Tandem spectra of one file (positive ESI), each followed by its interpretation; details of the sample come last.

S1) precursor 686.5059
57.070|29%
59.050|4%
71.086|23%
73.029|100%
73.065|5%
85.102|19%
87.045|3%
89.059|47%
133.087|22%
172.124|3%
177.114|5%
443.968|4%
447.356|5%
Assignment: Composition C34H72NO12+; not identified further. (p = 0.99). Elutes at 5.6 min.
Assigned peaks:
- 89.059 C4H9O2+
- 85.102 C6H13+
- 73.065 C4H9O+
- 73.029 C3H5O2+
- 71.086 C5H11+
- 59.050 C3H7O+
- 57.070 C4H9+

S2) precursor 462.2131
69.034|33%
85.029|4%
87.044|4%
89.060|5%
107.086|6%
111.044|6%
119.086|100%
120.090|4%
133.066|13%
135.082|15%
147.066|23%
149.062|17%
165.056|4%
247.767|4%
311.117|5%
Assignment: C24H32NO8+; most likely C24H28O8 as [M+NH4]+. No structure assigned. (p = 0.97). Elutes at 3.9 min.
Assigned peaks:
- 147.066 C6H11O4+
- 135.082 C9H11O+
- 133.066 C9H9O+
- 119.086 C9H11+
- 111.044 C6H7O2+
- 107.086 C8H11+
- 89.060 C4H9O2+
- 69.034 C4H5O+

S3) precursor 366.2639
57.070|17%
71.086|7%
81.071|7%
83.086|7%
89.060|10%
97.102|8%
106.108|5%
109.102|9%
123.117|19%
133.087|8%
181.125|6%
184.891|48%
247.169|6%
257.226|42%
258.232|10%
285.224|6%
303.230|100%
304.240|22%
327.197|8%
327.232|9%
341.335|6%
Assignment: C21H36NO4+; most likely C21H32O4 as [M+NH4]+. No structure assigned. (p = 0.96). Elutes at 5.3 min.
Assigned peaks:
- 303.230 C20H31O2+ (CH5NO2 lost)
- 285.224 C20H29O+ (CH7NO3 lost)
- 257.226 C19H29+
- 247.169 C16H23O2+
- 123.117 C9H15+
- 109.102 C8H13+
- 97.102 C7H13+
- 83.086 C6H11+
- 81.071 C6H9+
- 71.086 C5H11+
- 57.070 C4H9+

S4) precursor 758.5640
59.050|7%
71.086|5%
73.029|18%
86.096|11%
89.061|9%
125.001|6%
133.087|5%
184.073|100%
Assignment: C42H81NO8P+; most likely C42H80NO8P as [M+H]+. No structure assigned. (p = 0.94). Elutes at 5.8 min.
Assigned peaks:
- 184.073 C5H15NO4P+
- 86.096 C5H12N+
- 73.029 C3H5O2+
- 71.086 C5H11+
- 59.050 C3H7O+

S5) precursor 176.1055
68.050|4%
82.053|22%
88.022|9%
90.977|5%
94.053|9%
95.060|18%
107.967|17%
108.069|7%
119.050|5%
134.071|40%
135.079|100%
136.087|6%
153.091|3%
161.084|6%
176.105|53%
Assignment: Composition C9H15NNaO+; not identified further. Another ion of the same compound would help confirm this. (p = 0.91). Elutes at 7.5 min.

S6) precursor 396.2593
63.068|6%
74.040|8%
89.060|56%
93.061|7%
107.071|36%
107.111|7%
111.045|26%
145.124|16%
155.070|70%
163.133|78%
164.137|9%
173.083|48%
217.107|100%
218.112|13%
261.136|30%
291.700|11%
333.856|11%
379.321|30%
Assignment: Composition C18H38NO8+; not identified further. (p = 1.00). Elutes at 3.9 min.
Assigned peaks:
- 217.107 C10H17O5+
- 163.133 C8H19O3+
- 155.070 C8H11O3+
- 111.045 C6H7O2+
- 107.071 C4H11O3+
- 89.060 C4H9O2+

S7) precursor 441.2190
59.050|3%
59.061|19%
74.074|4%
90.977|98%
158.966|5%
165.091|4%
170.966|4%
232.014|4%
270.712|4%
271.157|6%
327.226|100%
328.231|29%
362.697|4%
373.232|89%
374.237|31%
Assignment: Unassigned. Elutes at 7.1 min.

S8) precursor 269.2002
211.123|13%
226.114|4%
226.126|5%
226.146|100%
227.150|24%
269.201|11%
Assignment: C18H25N2+; most likely C18H24N2 as [M+H]+. No structure assigned. (p = 0.99). Elutes at 3.2 min.
Candidates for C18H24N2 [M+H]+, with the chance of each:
- 4-N-phenyl-1-N,4-N-di(propan-2-yl)benzene-1,4-diamine, CC(C)Nc1ccc(N(c2ccccc2)C(C)C)cc1 0.22
- N-propan-2-yl-4-[4-(propan-2-ylamino)phenyl]aniline, CC(C)Nc1ccc(-c2ccc(NC(C)C)cc2)cc1 0.03
- none of these 0.75
Assigned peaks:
- 269.201 C18H25N2+ precursor
- 211.123 C14H15N2+ (C4H10 lost)

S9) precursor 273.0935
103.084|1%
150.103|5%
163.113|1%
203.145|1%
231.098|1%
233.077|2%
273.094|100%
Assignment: Not annotated. Elutes at 7.5 min.

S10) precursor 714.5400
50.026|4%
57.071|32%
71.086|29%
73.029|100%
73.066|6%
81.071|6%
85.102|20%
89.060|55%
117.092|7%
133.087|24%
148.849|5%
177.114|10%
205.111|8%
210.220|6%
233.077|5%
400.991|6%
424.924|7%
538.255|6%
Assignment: Composition C36H76NO12+; not identified further. (p = 0.98). Elutes at 5.8 min.
Assigned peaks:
- 117.092 C6H13O2+
- 89.060 C4H9O2+
- 85.102 C6H13+
- 81.071 C6H9+
- 73.066 C4H9O+
- 73.029 C3H5O2+
- 71.086 C5H11+
- 57.071 C4H9+

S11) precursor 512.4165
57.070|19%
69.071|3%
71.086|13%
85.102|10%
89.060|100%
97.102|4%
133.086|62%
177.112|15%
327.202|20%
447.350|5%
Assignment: C26H58NO8+; most likely C26H54O8 as [M+NH4]+. No structure assigned. Class: Organooxygen compounds. (p = 0.93). Elutes at 5.4 min.
Candidates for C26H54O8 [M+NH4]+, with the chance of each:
- Dodecylheptaglycol, CCCCCCCCCCCCOCCOCCOCCOCCOCCOCCOCCO 0.30
- CCCCCCCCCCC(C)OCCOCCOCCOCCOCCOCCOCCO (in silico) 0.05
- none of these 0.65
Assigned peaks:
- 327.202 C14H31O8+
- 177.112 C8H17O4+
- 133.086 C6H13O3+
- 97.102 C7H13+
- 89.060 C4H9O2+
- 85.102 C6H13+
- 71.086 C5H11+
- 57.070 C4H9+

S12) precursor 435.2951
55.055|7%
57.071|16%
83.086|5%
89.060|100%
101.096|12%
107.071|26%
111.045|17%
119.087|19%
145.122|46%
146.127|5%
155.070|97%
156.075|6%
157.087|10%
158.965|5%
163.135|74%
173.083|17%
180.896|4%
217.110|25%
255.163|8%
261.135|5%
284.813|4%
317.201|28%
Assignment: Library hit: Bis[2-(2-butoxyethoxy)ethyl] hexandioate; C22H42O8; [M+H]+; CCCCOCCOCCOC(=O)CCCCC(=O)OCCOCCOCCCC. Elutes at 5.2 min.
Assigned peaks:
- 261.135 C12H21O6+
- 157.087 C8H13O3+
- 155.070 C8H11O3+
- 145.122 C8H17O2+
- 111.045 C6H7O2+
- 107.071 C4H11O3+
- 101.096 C6H13O+
- 89.060 C4H9O2+
- 83.086 C6H11+
- 57.071 C4H9+
- 55.055 C4H7+

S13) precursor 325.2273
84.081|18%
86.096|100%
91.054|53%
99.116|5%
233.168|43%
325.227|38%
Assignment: C21H29N2O, seen as [M]+; assigned to Denatonium, CC[N+](CC)(CC(=O)Nc1c(C)cccc1C)Cc1ccccc1. (p = 0.90). Elutes at 3.2 min.
Candidates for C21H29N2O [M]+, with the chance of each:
- Denatonium, CC[N+](CC)(CC(=O)Nc1c(C)cccc1C)Cc1ccccc1 0.90
- none of these 0.10
Assigned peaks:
- 325.227 C21H29N2O+ precursor
- 99.116 C7H15+
- 91.054 C7H7+ benzyl/tropylium
- 86.096 C5H12N+
- 84.081 C5H10N+

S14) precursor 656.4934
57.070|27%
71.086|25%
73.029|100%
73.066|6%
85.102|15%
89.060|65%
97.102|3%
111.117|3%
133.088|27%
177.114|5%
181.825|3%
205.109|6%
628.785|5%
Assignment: Composition C33H70NO11+; not identified further. (p = 0.97). Elutes at 5.7 min.
Assigned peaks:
- 89.060 C4H9O2+
- 85.102 C6H13+
- 73.066 C4H9O+
- 73.029 C3H5O2+
- 71.086 C5H11+
- 57.070 C4H9+

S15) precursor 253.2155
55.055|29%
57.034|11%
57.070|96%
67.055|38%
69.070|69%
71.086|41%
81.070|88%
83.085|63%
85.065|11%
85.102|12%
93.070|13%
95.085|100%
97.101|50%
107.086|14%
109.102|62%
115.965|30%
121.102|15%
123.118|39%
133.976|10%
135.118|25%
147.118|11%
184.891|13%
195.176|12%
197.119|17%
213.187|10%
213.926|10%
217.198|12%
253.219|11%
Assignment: Composition C16H29O2+; not identified further. (p = 1.00). Elutes at 5.2 min.
Assigned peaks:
- 253.219 C16H29O2+ precursor
- 195.176 C13H23O+ (C3H6O lost)
- 135.118 C10H15+
- 123.118 C9H15+
- 121.102 C9H13+
- 109.102 C8H13+
- 107.086 C8H11+
- 97.101 C7H13+
- 95.085 C7H11+
- 93.070 C7H9+
- 85.102 C6H13+
- 85.065 C5H9O+
- 83.085 C6H11+
- 81.070 C6H9+
- 71.086 C5H11+
- 69.070 C5H9+
- 67.055 C5H7+
- 57.070 C4H9+
- 57.034 C3H5O+
- 55.055 C4H7+

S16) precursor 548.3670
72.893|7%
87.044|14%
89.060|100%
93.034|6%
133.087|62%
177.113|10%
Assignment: Composition C24H54NO12+; not identified further. Class: Organooxygen compounds. (p = 0.97). Elutes at 2.7 min.
Assigned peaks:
- 177.113 C8H17O4+
- 93.034 C6H5O+
- 89.060 C4H9O2+
- 87.044 C4H7O2+

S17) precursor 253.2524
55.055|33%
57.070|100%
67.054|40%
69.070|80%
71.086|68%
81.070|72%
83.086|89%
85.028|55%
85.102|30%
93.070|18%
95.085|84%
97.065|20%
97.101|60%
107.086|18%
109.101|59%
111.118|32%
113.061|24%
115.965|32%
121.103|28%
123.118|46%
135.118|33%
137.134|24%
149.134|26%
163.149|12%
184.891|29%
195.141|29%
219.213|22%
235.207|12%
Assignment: Composition C17H33O+; not identified further. (p = 1.00). Elutes at 5.4 min.
Assigned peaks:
- 123.118 C9H15+
- 111.118 C8H15+
- 109.101 C8H13+
- 107.086 C8H11+
- 97.101 C7H13+
- 97.065 C6H9O+
- 95.085 C7H11+
- 93.070 C7H9+
- 85.102 C6H13+
- 83.086 C6H11+
- 81.070 C6H9+
- 71.086 C5H11+
- 69.070 C5H9+
- 67.054 C5H7+
- 57.070 C4H9+
- 55.055 C4H7+

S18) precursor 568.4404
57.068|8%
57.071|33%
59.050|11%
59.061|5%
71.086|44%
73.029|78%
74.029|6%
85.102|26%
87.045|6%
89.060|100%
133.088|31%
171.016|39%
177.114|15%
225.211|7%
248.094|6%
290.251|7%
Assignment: Composition C29H62NO9+; not identified further. (p = 0.99). Elutes at 5.7 min.
Assigned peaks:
- 89.060 C4H9O2+
- 87.045 C4H7O2+
- 85.102 C6H13+
- 73.029 C3H5O2+
- 71.086 C5H11+
- 59.050 C3H7O+
- 57.071 C4H9+

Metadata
Mass spectrometer: Q Exactive
Method: C18 RP-UHPLC, positive mode, Q Exactive
Run type: blank
Data set: ONR HumanStudy
MassIVE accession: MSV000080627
